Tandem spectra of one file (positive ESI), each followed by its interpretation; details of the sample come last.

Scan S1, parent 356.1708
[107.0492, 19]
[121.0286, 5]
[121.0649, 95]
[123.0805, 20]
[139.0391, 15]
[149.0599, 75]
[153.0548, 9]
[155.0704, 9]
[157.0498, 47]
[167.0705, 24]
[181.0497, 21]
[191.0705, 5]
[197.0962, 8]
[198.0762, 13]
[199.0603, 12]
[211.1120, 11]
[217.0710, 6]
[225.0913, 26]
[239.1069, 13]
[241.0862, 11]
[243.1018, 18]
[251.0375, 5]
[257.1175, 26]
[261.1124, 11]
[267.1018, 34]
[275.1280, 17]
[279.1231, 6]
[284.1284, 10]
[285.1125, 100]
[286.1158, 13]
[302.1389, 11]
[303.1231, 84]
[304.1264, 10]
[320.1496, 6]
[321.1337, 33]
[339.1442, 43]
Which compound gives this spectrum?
C17H26NO7+; most likely C17H25NO7 as [M+H]+. No structure assigned. RT 212 s.
Peaks: m/z 107.0492 C7H7O+ | m/z 121.0286 C7H5O2+ | m/z 121.0649 C8H9O+ | m/z 123.0805 C8H11O+ | m/z 139.0391 C7H7O3+ | m/z 149.0599 C9H9O2+ | m/z 153.0548 C8H9O3+ | m/z 155.0704 C8H11O3+ | m/z 157.0498 C7H9O4+ | m/z 167.0705 C9H11O3+ | m/z 181.0497 C9H9O4+ | m/z 191.0705 C11H11O3+ | m/z 197.0962 C14H13O+ | m/z 198.0762 C9H12NO4+ | m/z 199.0603 C9H11O5+ | m/z 211.1120 C15H15O+ | m/z 217.0710 C9H13O6+ | m/z 225.0913 C15H13O2+ | m/z 239.1069 C16H15O2+ | m/z 241.0862 C15H13O3+ | m/z 243.1018 C15H15O3+ | m/z 257.1175 C16H17O3+ (loss of CH9NO4) | m/z 261.1124 C15H17O4+ (loss of C2H9NO3) | m/z 267.1018 C17H15O3+ (loss of H11NO4) | m/z 275.1280 C16H19O4+ (loss of CH7NO3) | m/z 279.1231 C15H19O5+ (loss of C2H7NO2) | m/z 284.1284 C17H18NO3+ (loss of H8O4) | m/z 285.1125 C17H17O4+ (loss of H9NO3) | m/z 302.1389 C17H20NO4+ (loss of 3 H2O) | m/z 303.1231 C17H19O5+ (loss of 2 H2O + NH3) | m/z 320.1496 C17H22NO5+ (loss of 2 H2O) | m/z 321.1337 C17H21O6+ (loss of H2O + NH3) | m/z 339.1442 C17H23O7+ (loss of NH3)

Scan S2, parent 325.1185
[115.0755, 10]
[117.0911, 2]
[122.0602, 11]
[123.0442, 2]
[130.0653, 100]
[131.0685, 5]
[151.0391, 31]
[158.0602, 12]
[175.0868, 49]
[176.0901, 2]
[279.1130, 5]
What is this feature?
C18H17N2O4+; most likely C18H16N2O4 as [M+H]+. No structure assigned. Likely class: Carboxylic acids and derivatives. RT 213 s.
Possible structures for C18H16N2O4 [M+H]+ (probability): O=C(Cc1c[nH]c2ccccc12)NC(C(=O)O)c1ccc(O)cc1 (in silico), p=0.24 | not listed, p=0.76
Peaks: m/z 115.0755 C6H11O2+ | m/z 122.0602 C7H8NO+ | m/z 130.0653 C9H8N+ | m/z 151.0391 C8H7O3+ | m/z 158.0602 C10H8NO+ | m/z 175.0868 C10H11N2O+ | m/z 279.1130 C17H15N2O2+ (loss of CH2O2)

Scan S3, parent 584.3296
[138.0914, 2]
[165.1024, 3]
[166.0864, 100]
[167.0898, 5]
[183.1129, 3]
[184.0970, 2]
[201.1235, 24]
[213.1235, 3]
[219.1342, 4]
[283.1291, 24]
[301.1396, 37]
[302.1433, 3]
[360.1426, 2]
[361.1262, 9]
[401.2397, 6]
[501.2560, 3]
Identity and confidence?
Composition C27H46N5O9+; not identified further. RT 213 s.
Peaks: m/z 166.0864 C9H12NO2+ | m/z 201.1235 C9H17N2O3+ | m/z 283.1291 C13H19N2O5+ | m/z 301.1396 C13H21N2O6+ | m/z 361.1262 C14H21N2O9+ | m/z 401.2397 C18H33N4O6+

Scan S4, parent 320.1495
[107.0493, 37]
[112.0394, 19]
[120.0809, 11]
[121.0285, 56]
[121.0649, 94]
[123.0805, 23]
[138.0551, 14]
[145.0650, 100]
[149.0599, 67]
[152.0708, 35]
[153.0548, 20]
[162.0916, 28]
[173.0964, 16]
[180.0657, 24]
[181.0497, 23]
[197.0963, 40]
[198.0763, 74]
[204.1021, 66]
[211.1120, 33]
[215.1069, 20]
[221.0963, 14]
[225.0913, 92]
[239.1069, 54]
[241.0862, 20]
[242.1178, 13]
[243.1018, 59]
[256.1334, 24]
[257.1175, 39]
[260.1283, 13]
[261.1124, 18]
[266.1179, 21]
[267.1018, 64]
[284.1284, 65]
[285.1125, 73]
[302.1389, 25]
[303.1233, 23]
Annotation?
C17H22NO5+; most likely C17H21NO5 as [M+H]+. No structure assigned. RT 213 s.
Peaks: m/z 107.0493 C7H7O+ | m/z 112.0394 C5H6NO2+ | m/z 120.0809 C8H10N+ | m/z 121.0285 C7H5O2+ | m/z 121.0649 C8H9O+ | m/z 123.0805 C8H11O+ | m/z 138.0551 C7H8NO2+ | m/z 145.0650 C10H9O+ | m/z 149.0599 C9H9O2+ | m/z 152.0708 C8H10NO2+ | m/z 153.0548 C8H9O3+ | m/z 162.0916 C10H12NO+ | m/z 173.0964 C12H13O+ | m/z 180.0657 C9H10NO3+ | m/z 181.0497 C9H9O4+ | m/z 197.0963 C14H13O+ | m/z 198.0763 C9H12NO4+ | m/z 204.1021 C12H14NO2+ | m/z 211.1120 C15H15O+ | m/z 215.1069 C14H15O2+ | m/z 221.0963 C16H13O+ (loss of CH9NO4) | m/z 225.0913 C15H13O2+ (loss of C2H9NO3) | m/z 239.1069 C16H15O2+ (loss of CH7NO3) | m/z 241.0862 C15H13O3+ (loss of C2H9NO2) | m/z 242.1178 C15H16NO2+ (loss of C2H6O3) | m/z 243.1018 C15H15O3+ (loss of C2H7NO2) | m/z 256.1334 C16H18NO2+ (loss of CH2O2 + H2O) | m/z 257.1175 C16H17O3+ (loss of CH5NO2) | m/z 260.1283 C15H18NO3+ (loss of C2H4O2) | m/z 261.1124 C15H17O4+ (loss of C2H5NO) | m/z 266.1179 C17H16NO2+ (loss of 3 H2O) | m/z 267.1018 C17H15O3+ (loss of 2 H2O + NH3) | m/z 284.1284 C17H18NO3+ (loss of 2 H2O) | m/z 285.1125 C17H17O4+ (loss of H2O + NH3) | m/z 302.1389 C17H20NO4+ (loss of H2O) | m/z 303.1233 C17H19O5+ (loss of NH3)

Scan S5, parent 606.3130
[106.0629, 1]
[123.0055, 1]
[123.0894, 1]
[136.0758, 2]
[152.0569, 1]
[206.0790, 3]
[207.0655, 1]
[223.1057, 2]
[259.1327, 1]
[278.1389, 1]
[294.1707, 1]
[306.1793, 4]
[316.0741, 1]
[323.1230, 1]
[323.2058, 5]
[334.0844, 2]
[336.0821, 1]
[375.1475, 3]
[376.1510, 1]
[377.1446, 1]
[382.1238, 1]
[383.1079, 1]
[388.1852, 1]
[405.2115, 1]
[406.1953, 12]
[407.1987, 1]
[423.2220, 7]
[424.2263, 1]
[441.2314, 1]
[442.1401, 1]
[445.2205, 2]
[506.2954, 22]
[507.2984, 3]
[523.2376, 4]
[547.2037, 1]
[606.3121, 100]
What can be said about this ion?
Composition C27H45N5NaO9+; not identified further. This ion alone may not settle the call. RT 213 s.
Peaks: m/z 106.0629 C5H9NNa+ | m/z 136.0758 C8H10NO+ | m/z 152.0569 C5H6N5O+ | m/z 206.0790 C9H13NNaO3+ | m/z 223.1057 C9H16N2NaO3+ | m/z 306.1793 C14H25N3NaO3+ | m/z 334.0844 C9H17N3NaO9+ | m/z 375.1475 C12H24N4NaO8+ | m/z 441.2314 C18H34N4NaO7+ | m/z 606.3121 precursor

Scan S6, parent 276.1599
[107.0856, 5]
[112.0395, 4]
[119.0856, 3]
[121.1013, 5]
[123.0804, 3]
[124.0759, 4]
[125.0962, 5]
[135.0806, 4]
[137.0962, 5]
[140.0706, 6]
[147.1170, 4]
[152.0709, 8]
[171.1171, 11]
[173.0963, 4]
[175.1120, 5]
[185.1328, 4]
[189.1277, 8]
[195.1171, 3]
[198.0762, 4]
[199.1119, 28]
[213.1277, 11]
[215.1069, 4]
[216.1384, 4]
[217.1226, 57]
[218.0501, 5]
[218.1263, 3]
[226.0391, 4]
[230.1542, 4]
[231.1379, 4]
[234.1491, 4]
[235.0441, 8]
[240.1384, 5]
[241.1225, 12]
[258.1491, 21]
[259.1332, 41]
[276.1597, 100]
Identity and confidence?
Composition C16H22NO3+; not identified further. RT 214 s.
Peaks: m/z 107.0856 C8H11+ | m/z 112.0395 C5H6NO2+ | m/z 119.0856 C9H11+ | m/z 121.1013 C9H13+ | m/z 123.0804 C8H11O+ | m/z 124.0759 C7H10NO+ | m/z 125.0962 C8H13O+ | m/z 135.0806 C9H11O+ | m/z 137.0962 C9H13O+ | m/z 140.0706 C7H10NO2+ | m/z 147.1170 C11H15+ | m/z 152.0709 C8H10NO2+ | m/z 171.1171 C13H15+ | m/z 173.0963 C12H13O+ | m/z 175.1120 C12H15O+ | m/z 185.1328 C14H17+ (loss of C2H5NO3) | m/z 189.1277 C13H17O+ (loss of C3H5NO2) | m/z 195.1171 C15H15+ (loss of CH7NO3) | m/z 199.1119 C14H15O+ (loss of C2H7NO2) | m/z 213.1277 C15H17O+ (loss of CH5NO2) | m/z 215.1069 C14H15O2+ (loss of C2H7NO) | m/z 216.1384 C14H18NO+ (loss of C2H4O2) | m/z 217.1226 C14H17O2+ (loss of C2H5NO) | m/z 230.1542 C15H20NO+ (loss of CH2O2) | m/z 231.1379 C15H19O2+ (loss of CH3NO) | m/z 234.1491 C14H20NO2+ (loss of C2H2O) | m/z 240.1384 C16H18NO+ (loss of 2 H2O) | m/z 241.1225 C16H17O2+ (loss of H2O + NH3) | m/z 258.1491 C16H20NO2+ (loss of H2O) | m/z 259.1332 C16H19O3+ (loss of NH3) | m/z 276.1597 precursor

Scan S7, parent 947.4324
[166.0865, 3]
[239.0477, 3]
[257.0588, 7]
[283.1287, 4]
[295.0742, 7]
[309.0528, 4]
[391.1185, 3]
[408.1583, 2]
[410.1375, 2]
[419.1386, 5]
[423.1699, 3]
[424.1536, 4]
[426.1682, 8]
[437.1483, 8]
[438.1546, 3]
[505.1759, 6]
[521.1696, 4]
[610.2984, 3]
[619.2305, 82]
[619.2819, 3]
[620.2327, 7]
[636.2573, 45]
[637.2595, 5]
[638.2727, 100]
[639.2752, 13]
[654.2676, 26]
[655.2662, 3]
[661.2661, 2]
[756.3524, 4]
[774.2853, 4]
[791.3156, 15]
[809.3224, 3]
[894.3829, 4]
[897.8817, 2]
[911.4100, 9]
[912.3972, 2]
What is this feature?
Unassigned. RT 216 s.

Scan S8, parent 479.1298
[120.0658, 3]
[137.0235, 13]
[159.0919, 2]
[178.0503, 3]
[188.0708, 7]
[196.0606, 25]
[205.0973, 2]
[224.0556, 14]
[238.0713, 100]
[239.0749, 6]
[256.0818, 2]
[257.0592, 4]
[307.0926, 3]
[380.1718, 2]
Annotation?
C21H23N2O11+; most likely C21H22N2O11 as [M+H]+. No structure assigned. Likely class: Peptidomimetics. RT 217 s.
Possible structures for C21H22N2O11 [M+H]+ (probability): COC(=O)C(COC(=O)C(CO)NC(=O)c1cccc(O)c1O)NC(=O)c1cccc(O)c1O (in silico), p=0.21 | COC(=O)C(COC(=O)c1cccc(O)c1O)NC(=O)C(CO)NC(=O)c1cccc(O)c1O (in silico), p=0.03 | not listed, p=0.76
Peaks: m/z 137.0235 C7H5O3+ | m/z 188.0708 C11H10NO2+ | m/z 196.0606 C9H10NO4+ | m/z 224.0556 C10H10NO5+ | m/z 238.0713 C11H12NO5+

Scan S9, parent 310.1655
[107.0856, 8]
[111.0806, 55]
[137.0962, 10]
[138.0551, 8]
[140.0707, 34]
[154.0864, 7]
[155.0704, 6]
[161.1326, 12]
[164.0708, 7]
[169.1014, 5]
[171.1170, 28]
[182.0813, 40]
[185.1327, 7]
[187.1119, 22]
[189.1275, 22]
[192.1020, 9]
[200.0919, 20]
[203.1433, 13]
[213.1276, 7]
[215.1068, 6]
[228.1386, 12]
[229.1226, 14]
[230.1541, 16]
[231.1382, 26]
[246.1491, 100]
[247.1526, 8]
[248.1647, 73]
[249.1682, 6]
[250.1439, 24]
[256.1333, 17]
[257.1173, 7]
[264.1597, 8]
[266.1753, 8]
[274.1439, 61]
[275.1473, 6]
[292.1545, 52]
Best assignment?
Composition C16H24NO5+; not identified further. RT 218 s.
Peaks: m/z 107.0856 C8H11+ | m/z 111.0806 C7H11O+ | m/z 137.0962 C9H13O+ | m/z 138.0551 C7H8NO2+ | m/z 140.0707 C7H10NO2+ | m/z 154.0864 C8H12NO2+ | m/z 155.0704 C8H11O3+ | m/z 161.1326 C12H17+ | m/z 164.0708 C9H10NO2+ | m/z 169.1014 C13H13+ | m/z 171.1170 C13H15+ | m/z 182.0813 C9H12NO3+ | m/z 185.1327 C14H17+ | m/z 187.1119 C13H15O+ | m/z 189.1275 C13H17O+ | m/z 192.1020 C11H14NO2+ | m/z 200.0919 C9H14NO4+ | m/z 203.1433 C14H19O+ | m/z 213.1276 C15H17O+ (loss of CH7NO4) | m/z 215.1068 C14H15O2+ (loss of C2H9NO3) | m/z 228.1386 C15H18NO+ (loss of CH6O4) | m/z 229.1226 C15H17O2+ (loss of CH7NO3) | m/z 230.1541 C15H20NO+ (loss of CH4O4) | m/z 231.1382 C15H19O2+ (loss of CH5NO3) | m/z 246.1491 C15H20NO2+ (loss of CH2O2 + H2O) | m/z 248.1647 C15H22NO2+ (loss of CH2O3) | m/z 250.1439 C14H20NO3+ (loss of C2H4O2) | m/z 256.1333 C16H18NO2+ (loss of 3 H2O) | m/z 257.1173 C16H17O3+ (loss of 2 H2O + NH3) | m/z 264.1597 C15H22NO3+ (loss of CH2O2) | m/z 266.1753 C15H24NO3+ (loss of CO2) | m/z 274.1439 C16H20NO3+ (loss of 2 H2O) | m/z 292.1545 C16H22NO4+ (loss of H2O)

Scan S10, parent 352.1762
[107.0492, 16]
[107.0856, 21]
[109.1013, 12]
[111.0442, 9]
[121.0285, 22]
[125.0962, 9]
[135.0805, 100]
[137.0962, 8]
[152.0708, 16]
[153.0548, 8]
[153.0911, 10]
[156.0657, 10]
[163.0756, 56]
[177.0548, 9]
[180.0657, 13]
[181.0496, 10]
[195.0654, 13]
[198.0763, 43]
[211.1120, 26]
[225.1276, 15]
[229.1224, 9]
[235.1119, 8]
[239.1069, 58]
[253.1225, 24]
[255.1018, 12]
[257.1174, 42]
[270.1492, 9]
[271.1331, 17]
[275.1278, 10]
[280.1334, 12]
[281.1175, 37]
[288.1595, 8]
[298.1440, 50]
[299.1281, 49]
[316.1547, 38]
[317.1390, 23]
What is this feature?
C18H26NO6+; most likely C18H25NO6 as [M+H]+. No structure assigned. RT 222 s.
Peaks: m/z 107.0492 C7H7O+ | m/z 107.0856 C8H11+ | m/z 109.1013 C8H13+ | m/z 111.0442 C6H7O2+ | m/z 121.0285 C7H5O2+ | m/z 125.0962 C8H13O+ | m/z 135.0805 C9H11O+ | m/z 137.0962 C9H13O+ | m/z 152.0708 C8H10NO2+ | m/z 153.0548 C8H9O3+ | m/z 153.0911 C9H13O2+ | m/z 156.0657 C7H10NO3+ | m/z 163.0756 C10H11O2+ | m/z 177.0548 C10H9O3+ | m/z 180.0657 C9H10NO3+ | m/z 181.0496 C9H9O4+ | m/z 195.0654 C10H11O4+ | m/z 198.0763 C9H12NO4+ | m/z 211.1120 C15H15O+ | m/z 225.1276 C16H17O+ | m/z 229.1224 C15H17O2+ | m/z 235.1119 C17H15O+ | m/z 239.1069 C16H15O2+ | m/z 253.1225 C17H17O2+ (loss of CH9NO4) | m/z 255.1018 C16H15O3+ (loss of C2H11NO3) | m/z 257.1174 C16H17O3+ (loss of C2H9NO3) | m/z 270.1492 C17H20NO2+ (loss of CH6O4) | m/z 271.1331 C17H19O3+ (loss of CH7NO3) | m/z 275.1278 C16H19O4+ (loss of C2H7NO2) | m/z 280.1334 C18H18NO2+ (loss of H8O4) | m/z 281.1175 C18H17O3+ (loss of H9NO3) | m/z 288.1595 C17H22NO3+ (loss of CH2O2 + H2O) | m/z 298.1440 C18H20NO3+ (loss of 3 H2O) | m/z 299.1281 C18H19O4+ (loss of 2 H2O + NH3) | m/z 316.1547 C18H22NO4+ (loss of 2 H2O) | m/z 317.1390 C18H21O5+ (loss of H2O + NH3)

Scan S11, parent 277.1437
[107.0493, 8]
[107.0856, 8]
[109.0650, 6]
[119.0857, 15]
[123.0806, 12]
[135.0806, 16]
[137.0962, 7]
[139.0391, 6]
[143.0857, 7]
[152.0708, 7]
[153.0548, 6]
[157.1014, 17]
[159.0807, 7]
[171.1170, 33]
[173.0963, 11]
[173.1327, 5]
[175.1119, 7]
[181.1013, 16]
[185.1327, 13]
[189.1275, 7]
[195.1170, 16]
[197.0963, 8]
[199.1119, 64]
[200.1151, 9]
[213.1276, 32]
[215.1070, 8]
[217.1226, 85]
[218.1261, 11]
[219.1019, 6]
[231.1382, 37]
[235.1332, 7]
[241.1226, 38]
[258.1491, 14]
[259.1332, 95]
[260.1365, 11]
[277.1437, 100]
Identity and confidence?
Composition C16H21O4+; not identified further. RT 223 s.
Peaks: m/z 107.0493 C7H7O+ | m/z 107.0856 C8H11+ | m/z 109.0650 C7H9O+ | m/z 119.0857 C9H11+ | m/z 123.0806 C8H11O+ | m/z 135.0806 C9H11O+ | m/z 137.0962 C9H13O+ | m/z 139.0391 C7H7O3+ | m/z 143.0857 C11H11+ | m/z 153.0548 C8H9O3+ | m/z 157.1014 C12H13+ | m/z 159.0807 C11H11O+ | m/z 171.1170 C13H15+ | m/z 173.0963 C12H13O+ | m/z 173.1327 C13H17+ | m/z 175.1119 C12H15O+ | m/z 181.1013 C14H13+ (loss of C2H8O4) | m/z 185.1327 C14H17+ (loss of C2H4O4) | m/z 189.1275 C13H17O+ (loss of C3H4O3) | m/z 195.1170 C15H15+ (loss of CH6O4) | m/z 197.0963 C14H13O+ (loss of C2H8O3) | m/z 199.1119 C14H15O+ (loss of C2H6O3) | m/z 213.1276 C15H17O+ (loss of CH2O2 + H2O) | m/z 215.1070 C14H15O2+ (loss of C2H6O2) | m/z 217.1226 C14H17O2+ (loss of C2H4O2) | m/z 219.1019 C13H15O3+ (loss of C3H6O) | m/z 231.1382 C15H19O2+ (loss of CH2O2) | m/z 235.1332 C14H19O3+ (loss of C2H2O) | m/z 241.1226 C16H17O2+ (loss of 2 H2O) | m/z 259.1332 C16H19O3+ (loss of H2O) | m/z 277.1437 precursor

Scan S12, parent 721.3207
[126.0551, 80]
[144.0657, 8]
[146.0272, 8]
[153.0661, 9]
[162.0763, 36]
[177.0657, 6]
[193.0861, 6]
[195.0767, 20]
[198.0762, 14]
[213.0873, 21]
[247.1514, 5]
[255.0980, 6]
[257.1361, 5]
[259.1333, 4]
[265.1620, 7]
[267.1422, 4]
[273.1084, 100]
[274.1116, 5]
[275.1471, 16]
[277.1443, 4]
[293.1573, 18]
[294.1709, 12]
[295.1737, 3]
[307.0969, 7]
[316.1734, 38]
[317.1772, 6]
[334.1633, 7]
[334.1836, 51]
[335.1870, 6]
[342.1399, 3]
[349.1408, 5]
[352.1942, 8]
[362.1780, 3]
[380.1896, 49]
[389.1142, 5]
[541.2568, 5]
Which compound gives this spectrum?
Best formula C32H49NO14S as [M+NH4]+; not identified further. RT 227 s.
Peaks: m/z 126.0551 C6H8NO2+ | m/z 144.0657 C6H10NO3+ | m/z 146.0272 C5H8NO2S+ | m/z 153.0661 C7H9N2O2+ | m/z 162.0763 C6H12NO4+ | m/z 177.0657 C9H9N2O2+ | m/z 193.0861 C11H13O3+ | m/z 195.0767 C9H11N2O3+ | m/z 198.0762 C9H12NO4+ | m/z 213.0873 C9H13N2O4+ | m/z 247.1514 C16H23S+ | m/z 255.0980 C11H15N2O5+ | m/z 257.1361 C17H21S+ | m/z 265.1620 C16H25OS+ | m/z 273.1084 C11H17N2O6+ | m/z 275.1471 C17H23OS+ | m/z 293.1573 C17H25O2S+ | m/z 294.1709 C16H24NO4+ | m/z 316.1734 C19H26NOS+ | m/z 334.1633 C22H24NS+ | m/z 334.1836 C19H28NO2S+ | m/z 349.1408 C17H21N2O6+ | m/z 352.1942 C19H30NO3S+ | m/z 380.1896 C20H30NO4S+ | m/z 389.1142 C22H17N2O5+ | m/z 541.2568 C26H41N2O8S+

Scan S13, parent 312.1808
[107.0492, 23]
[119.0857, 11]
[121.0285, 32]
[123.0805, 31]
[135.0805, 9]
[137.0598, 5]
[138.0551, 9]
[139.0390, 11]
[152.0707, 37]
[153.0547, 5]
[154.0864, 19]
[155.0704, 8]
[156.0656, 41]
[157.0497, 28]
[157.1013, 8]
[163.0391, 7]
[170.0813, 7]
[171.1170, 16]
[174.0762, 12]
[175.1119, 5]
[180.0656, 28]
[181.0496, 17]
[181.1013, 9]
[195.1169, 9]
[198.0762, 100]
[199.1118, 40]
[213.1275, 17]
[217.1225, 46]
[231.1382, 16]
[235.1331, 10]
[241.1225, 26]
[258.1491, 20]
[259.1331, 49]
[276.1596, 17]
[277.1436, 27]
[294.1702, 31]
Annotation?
Composition C16H26NO5+; not identified further. RT 227 s.
Peaks: m/z 107.0492 C7H7O+ | m/z 119.0857 C9H11+ | m/z 121.0285 C7H5O2+ | m/z 123.0805 C8H11O+ | m/z 135.0805 C9H11O+ | m/z 137.0598 C8H9O2+ | m/z 138.0551 C7H8NO2+ | m/z 139.0390 C7H7O3+ | m/z 152.0707 C8H10NO2+ | m/z 153.0547 C8H9O3+ | m/z 154.0864 C8H12NO2+ | m/z 155.0704 C8H11O3+ | m/z 156.0656 C7H10NO3+ | m/z 157.0497 C7H9O4+ | m/z 157.1013 C12H13+ | m/z 163.0391 C9H7O3+ | m/z 170.0813 C8H12NO3+ | m/z 171.1170 C13H15+ | m/z 174.0762 C7H12NO4+ | m/z 175.1119 C12H15O+ | m/z 180.0656 C9H10NO3+ | m/z 181.0496 C9H9O4+ | m/z 181.1013 C14H13+ | m/z 195.1169 C15H15+ | m/z 198.0762 C9H12NO4+ | m/z 199.1118 C14H15O+ | m/z 213.1275 C15H17O+ (loss of CH9NO4) | m/z 217.1225 C14H17O2+ (loss of C2H9NO3) | m/z 231.1382 C15H19O2+ (loss of CH7NO3) | m/z 235.1331 C14H19O3+ (loss of C2H7NO2) | m/z 241.1225 C16H17O2+ (loss of H9NO3) | m/z 258.1491 C16H20NO2+ (loss of 3 H2O) | m/z 259.1331 C16H19O3+ (loss of 2 H2O + NH3) | m/z 276.1596 C16H22NO3+ (loss of 2 H2O) | m/z 277.1436 C16H21O4+ (loss of H2O + NH3) | m/z 294.1702 C16H24NO4+ (loss of H2O)

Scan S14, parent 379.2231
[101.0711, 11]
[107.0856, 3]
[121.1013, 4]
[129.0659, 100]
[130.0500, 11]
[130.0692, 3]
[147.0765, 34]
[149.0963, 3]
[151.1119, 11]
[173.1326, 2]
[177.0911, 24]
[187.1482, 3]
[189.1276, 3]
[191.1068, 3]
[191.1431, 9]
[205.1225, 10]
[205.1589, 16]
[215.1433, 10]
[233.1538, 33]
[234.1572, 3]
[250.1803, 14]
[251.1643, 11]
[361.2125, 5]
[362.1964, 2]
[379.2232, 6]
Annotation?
C20H31N2O5+; most likely C20H30N2O5 as [M+H]+. No structure assigned. RT 228 s.
Peaks: m/z 101.0711 C4H9N2O+ | m/z 129.0659 C5H9N2O2+ | m/z 130.0500 C5H8NO3+ | m/z 147.0765 C5H11N2O3+ | m/z 151.1119 C10H15O+ | m/z 177.0911 C11H13O2+ | m/z 191.1431 C13H19O+ | m/z 205.1225 C13H17O2+ | m/z 205.1589 C14H21O+ | m/z 215.1433 C15H19O+ | m/z 233.1538 C15H21O2+ | m/z 250.1803 C15H24NO2+ | m/z 251.1643 C15H23O3+ | m/z 361.2125 C20H29N2O4+ (loss of H2O) | m/z 379.2232 precursor

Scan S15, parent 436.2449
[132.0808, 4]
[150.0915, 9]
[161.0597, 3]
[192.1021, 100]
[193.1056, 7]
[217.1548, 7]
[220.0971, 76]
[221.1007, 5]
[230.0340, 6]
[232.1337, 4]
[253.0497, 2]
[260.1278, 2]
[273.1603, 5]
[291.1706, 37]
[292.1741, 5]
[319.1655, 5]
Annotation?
C22H34N3O6+; most likely C22H33N3O6 as [M+H]+. No structure assigned. RT 229 s.
Peaks: m/z 150.0915 C9H12NO+ | m/z 192.1021 C11H14NO2+ | m/z 217.1548 C10H21N2O3+ | m/z 220.0971 C12H14NO3+ | m/z 273.1603 C16H21N2O2+ | m/z 291.1706 C16H23N2O3+ | m/z 319.1655 C17H23N2O4+

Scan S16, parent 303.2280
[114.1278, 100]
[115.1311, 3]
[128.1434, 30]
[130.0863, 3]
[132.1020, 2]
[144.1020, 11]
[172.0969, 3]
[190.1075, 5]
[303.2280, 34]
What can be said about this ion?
Composition C15H31N2O4+; not identified further. Likely class: Peptidomimetics. RT 230 s.
Peaks: m/z 114.1278 C7H16N+ | m/z 128.1434 C8H18N+ | m/z 144.1020 C7H14NO2+ | m/z 190.1075 C8H16NO4+ | m/z 303.2280 precursor

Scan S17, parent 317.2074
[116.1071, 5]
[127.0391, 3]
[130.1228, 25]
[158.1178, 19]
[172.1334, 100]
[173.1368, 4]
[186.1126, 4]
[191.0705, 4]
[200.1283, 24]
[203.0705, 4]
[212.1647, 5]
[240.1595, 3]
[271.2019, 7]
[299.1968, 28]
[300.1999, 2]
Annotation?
C15H29N2O5+; most likely C15H28N2O5 as [M+H]+. No structure assigned. RT 231 s.
Peaks: m/z 116.1071 C6H14NO+ | m/z 130.1228 C7H16NO+ | m/z 158.1178 C8H16NO2+ | m/z 172.1334 C9H18NO2+ | m/z 186.1126 C9H16NO3+ | m/z 200.1283 C10H18NO3+ | m/z 212.1647 C12H22NO2+ | m/z 271.2019 C14H27N2O3+ (loss of CH2O2) | m/z 299.1968 C15H27N2O4+ (loss of H2O)

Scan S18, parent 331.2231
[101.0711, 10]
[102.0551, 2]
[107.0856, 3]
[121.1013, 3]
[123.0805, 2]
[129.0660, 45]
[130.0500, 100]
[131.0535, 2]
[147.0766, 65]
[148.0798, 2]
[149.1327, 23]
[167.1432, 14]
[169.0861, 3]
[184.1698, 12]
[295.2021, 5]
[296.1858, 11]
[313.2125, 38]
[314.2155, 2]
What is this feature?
C16H31N2O5+; most likely C16H30N2O5 as [M+H]+. No structure assigned. RT 231 s.
Peaks: m/z 101.0711 C4H9N2O+ | m/z 129.0660 C5H9N2O2+ | m/z 130.0500 C5H8NO3+ | m/z 147.0766 C5H11N2O3+ | m/z 149.1327 C11H17+ | m/z 167.1432 C11H19O+ | m/z 184.1698 C11H22NO+ | m/z 295.2021 C16H27N2O3+ (loss of 2 H2O) | m/z 296.1858 C16H26NO4+ (loss of H2O + NH3) | m/z 313.2125 C16H29N2O4+ (loss of H2O)

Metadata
Source: Streptomyces sp.
Mass spectrometer: Q Exactive
Study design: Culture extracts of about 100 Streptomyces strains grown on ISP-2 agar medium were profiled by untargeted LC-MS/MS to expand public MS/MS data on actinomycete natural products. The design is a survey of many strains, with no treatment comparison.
This injection: time: 14 days; method: C18 reversed phase, positive mode DDA, Q Exactive; extract: methanol; medium: ISP-2 agar; material: culture extract
Title: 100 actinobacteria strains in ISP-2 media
